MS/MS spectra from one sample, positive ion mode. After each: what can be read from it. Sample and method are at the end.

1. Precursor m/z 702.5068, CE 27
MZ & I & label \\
86.096 & 24 &  \\
184.072 & 1000 & C5H15NO4P+ \\
185.075 & 141 &  \\
561.484 & 48 & C36H65O4+ (C2H8NO4P lost) \\
Annotation: Likely formula C38H72NO8P ([M+H]+, ion C38H73NO8P+). Likely class: Glycerophospholipids. (p = 1.00). tR 641 s.

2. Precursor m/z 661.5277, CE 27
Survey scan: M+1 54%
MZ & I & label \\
97.101 & 22 & C7H13+ \\
121.101 & 25 & C9H13+ \\
208.205 & 330 &  \\
236.236 & 60 &  \\
308.293 & 26 &  \\
336.324 & 177 &  \\
502.495 & 1000 & C34H64NO+ (C2H10NO5P lost) \\
520.505 & 929 & C34H66NO2+ (C2H8NO4P lost) \\
600.471 & 43 & C34H67NO5P+ (C2H7NO lost) \\
Annotation: Level 3: C36H73N2O6P | [M+H]+ | PE-Cer 14:1;O2/20:0 or isomer. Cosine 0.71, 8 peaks. tR 641 s.

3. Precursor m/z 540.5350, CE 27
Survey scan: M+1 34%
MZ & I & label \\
255.230 & 28 & C16H31O2+ \\
283.262 & 230 & C18H35O2+ \\
284.293 & 300 & C18H38NO+ \\
302.304 & 12 & C18H40NO2+ \\
312.324 & 38 & C20H42NO+ \\
540.532 & 1000 & precursor \\
Annotation: Tentative composition C34H70NO3+. (p = 0.70). tR 642 s.

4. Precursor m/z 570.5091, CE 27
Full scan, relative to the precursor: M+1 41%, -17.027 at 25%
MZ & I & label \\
81.069 & 134 & C6H9+ \\
83.085 & 25 &  \\
89.059 & 58 &  \\
95.085 & 174 & C7H11+ \\
97.101 & 29 &  \\
99.080 & 42 & C6H11O+ \\
107.085 & 33 &  \\
109.101 & 124 & C8H13+ \\
113.096 & 39 &  \\
121.100 & 44 & C9H13+ \\
123.116 & 115 & C9H15+ \\
133.085 & 74 &  \\
133.100 & 36 &  \\
135.116 & 36 &  \\
137.132 & 115 & C10H17+ \\
147.116 & 50 & C11H15+ \\
149.131 & 78 & C11H17+ \\
151.147 & 55 & C11H19+ \\
153.127 & 29 &  \\
159.116 & 45 & C12H15+ \\
161.131 & 44 & C12H17+ \\
163.111 & 32 &  \\
163.147 & 29 &  \\
165.126 & 39 &  \\
173.131 & 49 & C13H17+ \\
177.126 & 33 &  \\
179.142 & 30 &  \\
187.147 & 37 &  \\
191.141 & 28 &  \\
195.137 & 77 & C12H19O2+ \\
209.152 & 55 & C13H21O2+ \\
223.167 & 29 &  \\
243.209 & 87 & C18H27+ \\
261.219 & 169 & C18H29O+ \\
279.230 & 1000 & C18H31O2+ \\
297.241 & 81 & C18H33O3+ \\
Annotation: Likely formula C34H64O5 ([M+NH4]+, ion C34H68NO5+). Likely class: Fatty Acyls. (p = 0.96). tR 642 s.

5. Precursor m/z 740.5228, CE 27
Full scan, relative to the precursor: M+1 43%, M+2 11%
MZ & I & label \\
81.069 & 51 & C6H9+ \\
93.069 & 22 &  \\
95.085 & 60 & C7H11+ \\
109.101 & 38 &  \\
121.100 & 30 &  \\
123.116 & 29 &  \\
135.116 & 27 &  \\
263.235 & 52 & C18H31O+ \\
306.277 & 23 &  \\
337.271 & 23 &  \\
599.499 & 1000 & C39H67O4+ (C2H8NO4P lost) \\
Annotation: PE 36:4, C41H74NO8P, [M+H]+; phosphatidylethanolamine by its class-specific fragments. Only the total of carbons and double bonds is known. tR 641 s.

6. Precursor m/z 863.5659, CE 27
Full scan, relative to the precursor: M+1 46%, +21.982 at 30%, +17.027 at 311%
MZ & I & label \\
81.069 & 59 & C6H9+ \\
83.085 & 23 &  \\
85.101 & 25 &  \\
95.085 & 78 & C7H11+ \\
97.101 & 32 &  \\
109.101 & 61 & C8H13+ \\
111.116 & 23 &  \\
121.101 & 21 &  \\
123.116 & 42 & C9H15+ \\
137.132 & 25 &  \\
263.235 & 42 & C18H31O+ \\
267.266 & 27 &  \\
341.302 & 22 &  \\
603.531 & 1000 & C39H71O4+ \\
Annotation: Likely formula C45H83O13P ([M+H]+, ion C45H84O13P+). Likely class: Glycerophospholipids. (p = 0.91). tR 640 s.

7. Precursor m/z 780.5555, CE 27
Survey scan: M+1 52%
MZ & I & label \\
86.096 & 34 &  \\
184.072 & 1000 & C5H15NO4P+ \\
Annotation: Likely formula C44H78NO8P ([M+H]+, ion C44H79NO8P+). Likely class: Glycerophospholipids. (p = 1.00). tR 642 s.

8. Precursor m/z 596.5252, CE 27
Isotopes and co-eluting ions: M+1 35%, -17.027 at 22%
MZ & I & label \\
81.069 & 129 & C6H9+ \\
83.085 & 23 &  \\
95.085 & 175 & C7H11+ \\
97.101 & 23 &  \\
99.080 & 35 &  \\
107.085 & 23 &  \\
109.101 & 105 & C8H13+ \\
113.095 & 41 & C7H13O+ \\
121.100 & 40 & C9H13+ \\
123.116 & 102 & C9H15+ \\
133.100 & 35 &  \\
135.116 & 41 & C10H15+ \\
137.132 & 85 & C10H17+ \\
147.116 & 65 & C11H15+ \\
149.132 & 75 & C11H17+ \\
151.111 & 25 &  \\
151.147 & 43 & C11H19+ \\
159.116 & 35 &  \\
161.131 & 44 & C12H17+ \\
163.111 & 30 &  \\
163.147 & 44 & C12H19+ \\
165.126 & 34 &  \\
173.131 & 58 & C13H17+ \\
177.126 & 40 &  \\
179.142 & 30 &  \\
181.121 & 26 &  \\
187.147 & 22 &  \\
191.142 & 23 &  \\
195.137 & 78 & C12H19O2+ \\
209.152 & 47 & C13H21O2+ \\
223.168 & 30 &  \\
243.209 & 100 & C18H27+ \\
261.219 & 155 & C18H29O+ \\
279.230 & 1000 & C18H31O2+ \\
297.240 & 70 & C18H33O3+ \\
561.484 & 31 &  \\
Annotation: Likely formula C36H66O5 ([M+NH4]+, ion C36H70NO5+). Likely class: Fatty Acyls. (p = 0.95). tR 642 s.
Ranked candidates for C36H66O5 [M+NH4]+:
  CCCCCCC(O)CC=CCCCCCCCC(=O)OC(CC=CCCCCCCCC(=O)O)CCCCCC (0.08)
  CCCCCCC(O)CC=CCCCCCCCC(=O)OC(=O)CCCCCCCC=CCC(O)CCCCCC (0.03)
  something else (0.89)

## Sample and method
Sample origin: Helicoverpa armigera
Mass spectrometer: Thermo Fusion Tribrid Orbitrap
Method: positive mode
Medium: artificial diet
Treatment: artificial diet (control)
Time: mid response (12-24 h)
Material: whole larvae
Run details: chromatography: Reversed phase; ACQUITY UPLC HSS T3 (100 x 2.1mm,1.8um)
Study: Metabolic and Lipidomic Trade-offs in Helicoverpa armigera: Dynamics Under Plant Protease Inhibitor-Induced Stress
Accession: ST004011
